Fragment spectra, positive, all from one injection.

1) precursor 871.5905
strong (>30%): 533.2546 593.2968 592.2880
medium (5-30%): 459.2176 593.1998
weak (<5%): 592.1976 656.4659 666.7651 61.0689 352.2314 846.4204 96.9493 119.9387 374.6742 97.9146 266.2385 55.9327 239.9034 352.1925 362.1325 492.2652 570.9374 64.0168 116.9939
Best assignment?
No annotation. RT = 1474 s

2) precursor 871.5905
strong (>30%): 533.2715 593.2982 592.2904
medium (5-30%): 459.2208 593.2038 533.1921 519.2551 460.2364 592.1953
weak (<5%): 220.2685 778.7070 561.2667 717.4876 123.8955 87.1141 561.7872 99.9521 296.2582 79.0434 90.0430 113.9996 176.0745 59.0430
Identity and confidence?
Unknown. RT = 1476 s

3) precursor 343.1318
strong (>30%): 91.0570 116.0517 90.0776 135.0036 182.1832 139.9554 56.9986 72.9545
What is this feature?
Unknown. RT = 1486 s

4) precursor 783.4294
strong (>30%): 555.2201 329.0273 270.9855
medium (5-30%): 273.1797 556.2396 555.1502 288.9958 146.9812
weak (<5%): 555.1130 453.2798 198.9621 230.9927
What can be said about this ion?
Not annotated. RT = 1490 s

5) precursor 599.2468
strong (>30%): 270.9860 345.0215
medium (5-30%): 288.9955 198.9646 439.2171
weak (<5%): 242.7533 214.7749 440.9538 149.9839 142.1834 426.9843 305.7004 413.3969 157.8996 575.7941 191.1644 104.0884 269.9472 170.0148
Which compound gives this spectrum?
Not annotated. RT = 1490 s

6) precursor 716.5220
strong (>30%): 95.0852 [C7H11+] 81.0697 [C6H9+] 135.1167 [C10H15+] 83.0852 [C6H11+] 121.1009 [C9H13+] 97.1009 [C7H13+] 69.0695 [C5H9+] 184.0730 [C5H15NO4P+] 109.1010 [C8H13+] 575.5031 [C37H67O4+] 67.0538 [C5H7+] 149.1326 [C11H17+] 123.1165 [C9H15+]
medium (5-30%): 280.2638 [C18H34NO+] 237.2203 [C16H29O+] 93.0694 [C7H9+] 111.1161 [C8H15+] 107.0849 [C8H11+] 308.2964 137.1322 [C10H17+] 265.2532 [C18H33O+] 339.2913 [C24H37N+•] 311.2593 219.2099 [C16H27+] 79.0538 [C6H7+] 85.1008 [C6H13+] 163.1478 [C12H19+] 55.0536 [C4H7+]
What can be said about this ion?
Ion formula C39H75NO8P+; adduct and structure open. Likely class: Glycerophospholipids. Estimated probability 1.00. RT = 1492 s

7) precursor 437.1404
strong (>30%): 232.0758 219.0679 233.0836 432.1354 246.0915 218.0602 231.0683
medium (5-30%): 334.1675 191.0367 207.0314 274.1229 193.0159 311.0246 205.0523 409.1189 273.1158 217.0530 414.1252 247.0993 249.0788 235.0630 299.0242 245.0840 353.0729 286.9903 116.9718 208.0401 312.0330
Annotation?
Unknown. RT = 1495 s

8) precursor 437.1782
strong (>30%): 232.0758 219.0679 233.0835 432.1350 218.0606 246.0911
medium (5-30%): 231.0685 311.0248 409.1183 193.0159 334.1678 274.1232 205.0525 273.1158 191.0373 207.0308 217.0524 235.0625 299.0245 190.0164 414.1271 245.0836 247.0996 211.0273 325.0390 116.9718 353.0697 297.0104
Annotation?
Unassigned. RT = 1496 s

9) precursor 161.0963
strong (>30%): 161.0960 [C11H13O+ precursor]
medium (5-30%): 133.1010 [C10H13+ loss of CO] 105.0697 [C8H9+ loss of C3H4O]
weak (<5%): 146.0725 [C10H10O+•] 133.0647 [C9H9O+ loss of C2H4] 91.0542 [C7H7+ loss of C4H6O] 131.0861 [C10H11+ loss of CH2O] 143.0852 [C11H11+ loss of H2O] 119.0854 [C9H11+ loss of C2H2O] 136.9982 68.0813 128.0614 75.9303 143.8877 66.0040 85.9786 61.9694
Best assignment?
Ion formula C11H13O+; adduct and structure open. Estimated probability 1.00. RT = 1507 s

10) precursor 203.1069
strong (>30%): 203.1064 [C13H15O2+ precursor] 161.0962 [C11H13O+ loss of C2H2O]
medium (5-30%): 175.1119 [C12H15O+ loss of CO] 157.1013 [C12H13+ loss of CH2O2]
weak (<5%): 175.0763 [C11H11O2+ loss of C2H4] 160.0885 133.1015 147.0806 147.1175 185.0963 143.0862 105.0703
Which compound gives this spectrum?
Ion formula C13H15O2+; adduct and structure open. Estimated probability 1.00. RT = 1521 s

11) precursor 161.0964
strong (>30%): 161.0963 [C11H13O+ precursor]
medium (5-30%): 133.1014 [C10H13+ loss of CO] 105.0698 [C8H9+ loss of C3H4O]
weak (<5%): 146.0725 [C10H10O+•] 133.0651 [C9H9O+ loss of C2H4] 91.0540 [C7H7+ loss of C4H6O] 119.0855 [C9H11+ loss of C2H2O] 120.0560 [C8H8O+•] 121.0646 [C8H9O+ loss of C3H4] 143.0850 [C11H11+ loss of H2O] 103.0542 [C8H7+ loss of C3H6O] 79.0288 65.9384 96.0444 145.0648 [C10H9O+ loss of CH4] 66.8992 135.0416 105.0332 [C7H5O+ loss of C4H8] 131.0851 [C10H11+ loss of CH2O] 93.0442 53.0348 143.0061 52.9712 88.0569
Best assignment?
Ion formula C11H13O+; adduct and structure open. Estimated probability 1.00. RT = 1531 s

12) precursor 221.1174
strong (>30%): 165.0546 [C9H9O3+ loss of C4H8] 179.1066 [C11H15O2+ loss of C2H2O] 221.1164 [C13H17O3+ precursor]
medium (5-30%): 137.0598 [C8H9O2+ loss of C5H8O] 203.1066 [C13H15O2+ loss of H2O] 161.0958 [C11H13O+ loss of C2H4O2] 175.1123 [C12H15O+ loss of CH2O2] 193.1228 [C12H17O2+ loss of CO] 121.0645 [C8H9O+] 149.0228 [C8H5O3+ loss of C5H12]
weak (<5%): 133.1006 [C10H13+ loss of C3H4O3] 57.0694 211.0537 193.0852 206.1093 193.1009 147.0810 175.0750 147.1168 166.8894 189.0328 159.1152
Annotation?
Ion formula C13H17O3+; adduct and structure open. Estimated probability 1.00. RT = 1554 s

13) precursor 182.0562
strong (>30%): 137.0346 [C6H5N2O2+ loss of CH3NO] 109.0521 [C6H7NO+•]
medium (5-30%): 154.0612 [C6H8N3O2+ loss of CO] 140.0580 [C6H8N2O2+•] 118.0399 [C6H4N3+ loss of CH2O2 + H2O] 119.0479 [C6H5N3+•] 108.0681 [C6H8N2+•] 138.0423 [C6H6N2O2+•] 137.0584 [C6H7N3O+•] 136.0501 [C6H6N3O+ loss of CH2O2] 155.0455 [C6H7N2O3+ loss of HCN] 107.0359 106.0281 [C6H4NO+ loss of CH4N2O2] 91.0413 119.0599
weak (<5%): 120.0317 97.9768 150.0412 92.0365 119.0355 182.0570 [C7H8N3O3+ precursor] 132.0677 106.0519 81.0445 68.0489 79.0410 170.1026 108.0446
What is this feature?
C7H8N3O3+; most likely C7H7N3O3 as [M+H]+. No structure assigned. Likely class: Benzene and substituted derivatives. Estimated probability 0.97. RT = 1578 s.
Candidates for C7H7N3O3 [M+H]+, with the chance of each: 0.07 N-(4-nitroanilino)formamide, O=CNNc1ccc([N+](=O)[O-])cc1; 0.05 N-(2-nitroanilino)formamide, O=CNNc1ccccc1[N+](=O)[O-]; 0.88 other

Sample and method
Source given for the study: environmental samples
Instrument: Q Exactive
Preparation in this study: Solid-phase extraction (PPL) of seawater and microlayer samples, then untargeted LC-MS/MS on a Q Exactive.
Extract: solid-phase extraction (PPL)
Setting: seaspray mesocosm
Material: total organic matter
Project: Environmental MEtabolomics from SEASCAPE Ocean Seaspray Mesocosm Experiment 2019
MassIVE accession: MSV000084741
